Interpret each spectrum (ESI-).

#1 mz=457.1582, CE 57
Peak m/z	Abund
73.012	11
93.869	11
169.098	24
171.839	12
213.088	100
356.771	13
No annotation. tR 1.7 min.

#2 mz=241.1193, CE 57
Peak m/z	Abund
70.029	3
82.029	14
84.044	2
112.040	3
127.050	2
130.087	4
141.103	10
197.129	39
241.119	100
Composition C11H17N2O4-; not identified further. Class: Carboxylic acids and derivatives. Estimated probability 1.00. tR 1.7 min.
Peaks: 70.029 C3H4NO- | 82.029 C4H4NO- | 84.044 C4H6NO- | 112.040 C5H6NO2- | 127.050 C5H7N2O2- | 130.087 C6H12NO2- | 141.103 C7H13N2O- | 197.129 C10H17N2O2- | 241.119 C11H17N2O4- precursor

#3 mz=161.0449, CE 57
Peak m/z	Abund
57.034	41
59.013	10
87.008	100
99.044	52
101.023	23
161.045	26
Composition C6H9O5-; not identified further. Estimated probability 1.00. tR 1.8 min.
Peaks: 57.034 C3H5O- | 59.013 C2H3O2- | 87.008 C3H3O3- | 99.044 C5H7O2- | 101.023 C4H5O3- | 161.045 C6H9O5- precursor

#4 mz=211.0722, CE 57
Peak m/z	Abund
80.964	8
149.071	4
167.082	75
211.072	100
C9H11N2O4-; most likely C9H12N2O4 as [M-H]-. No structure assigned. Estimated probability 0.98. tR 1.8 min.
Peaks: 149.071 C8H9N2O- | 167.082 C8H11N2O2- | 211.072 C9H11N2O4- precursor

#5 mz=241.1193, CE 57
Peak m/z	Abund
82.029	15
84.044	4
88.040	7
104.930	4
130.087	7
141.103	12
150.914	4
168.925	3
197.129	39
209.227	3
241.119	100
Composition C11H17N2O4-; not identified further. Estimated probability 1.00. tR 1.8 min.
Peaks: 82.029 C4H4NO- | 84.044 C4H6NO- | 88.040 C3H6NO2- | 130.087 C6H12NO2- | 141.103 C7H13N2O- | 197.129 C10H17N2O2- | 241.119 C11H17N2O4- precursor

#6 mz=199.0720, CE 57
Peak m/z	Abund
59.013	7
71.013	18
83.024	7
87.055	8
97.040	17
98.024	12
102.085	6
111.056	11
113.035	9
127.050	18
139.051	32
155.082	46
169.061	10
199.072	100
Composition C8H11N2O4-; not identified further. Class: Carboxylic acids and derivatives. Estimated probability 1.00. tR 1.8 min.
Peaks: 59.013 C2H3O2- | 71.013 C3H3O2- | 83.024 C3H3N2O- | 87.055 C3H7N2O- | 97.040 C4H5N2O- | 98.024 C4H4NO2- | 111.056 C5H7N2O- | 113.035 C4H5N2O2- | 127.050 C5H7N2O2- | 139.051 C6H7N2O2- | 155.082 C7H11N2O2- | 169.061 C7H9N2O3- | 199.072 C8H11N2O4- precursor

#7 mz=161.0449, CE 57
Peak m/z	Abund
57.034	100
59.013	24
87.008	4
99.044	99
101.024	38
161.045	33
Composition C6H9O5-; not identified further. Class: Fatty Acyls. Estimated probability 1.00. tR 1.9 min.
Peaks: 57.034 C3H5O- | 59.013 C2H3O2- | 87.008 C3H3O3- | 99.044 C5H7O2- | 101.024 C4H5O3- | 161.045 C6H9O5- precursor

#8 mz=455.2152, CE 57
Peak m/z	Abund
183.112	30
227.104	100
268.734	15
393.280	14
Composition C20H31N4O8-; not identified further. This ion alone may not settle the call. Estimated probability 0.98. tR 1.9 min.
Peaks: 183.112 C9H15N2O2-

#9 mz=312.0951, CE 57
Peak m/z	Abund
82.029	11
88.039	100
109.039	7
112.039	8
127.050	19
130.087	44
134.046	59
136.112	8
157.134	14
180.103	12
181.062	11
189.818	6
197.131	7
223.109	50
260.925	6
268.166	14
Composition C11H14N5O6-; not identified further. Estimated probability 0.95. tR 1.9 min.
Peaks: 82.029 C4H4NO- | 88.039 C3H6NO2- | 109.039 C5H5N2O- | 112.039 C5H6NO2- | 127.050 C5H7N2O2- | 136.112 C9H14N- | 181.062 C8H9N2O3-

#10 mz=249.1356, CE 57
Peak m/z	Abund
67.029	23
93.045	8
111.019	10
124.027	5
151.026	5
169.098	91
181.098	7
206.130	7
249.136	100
Composition C12H17N4O2-; not identified further. Class: Carboxylic acids and derivatives. Estimated probability 1.00. tR 1.9 min.
Peaks: 67.029 C3H3N2- | 93.045 C5H5N2- | 111.019 C4H3N2O2- | 151.026 C5H3N4O2- | 169.098 C8H13N2O2- | 181.098 C9H13N2O2- | 206.130 C11H16N3O- | 249.136 C12H17N4O2- precursor

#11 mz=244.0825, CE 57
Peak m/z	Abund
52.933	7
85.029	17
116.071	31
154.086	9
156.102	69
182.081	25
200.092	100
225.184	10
C10H14NO6-; most likely C10H15NO6 as [M-H]-. No structure assigned. Class: Carboxylic acids and derivatives. Estimated probability 0.99. tR 1.9 min.
Peaks: 85.029 C4H5O2- | 116.071 C5H10NO2- | 154.086 C8H12NO2- | 156.102 C8H14NO2- | 182.081 C9H12NO3- | 200.092 C9H14NO4-

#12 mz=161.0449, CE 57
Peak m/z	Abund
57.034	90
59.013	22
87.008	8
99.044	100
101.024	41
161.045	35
Composition C6H9O5-; not identified further. Estimated probability 1.00. tR 1.9 min.
Peaks: 57.034 C3H5O- | 59.013 C2H3O2- | 87.008 C3H3O3- | 99.044 C5H7O2- | 101.024 C4H5O3- | 161.045 C6H9O5- precursor

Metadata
Instrument: Thermo Q Exactive HF hybrid Orbitrap
Sample: treatment: Repaglinide; run type: medium control; material: bacterial growth medium; medium: Brain Heart Infusion; dose: 20 µM; sample source: bacterial growth media
Study: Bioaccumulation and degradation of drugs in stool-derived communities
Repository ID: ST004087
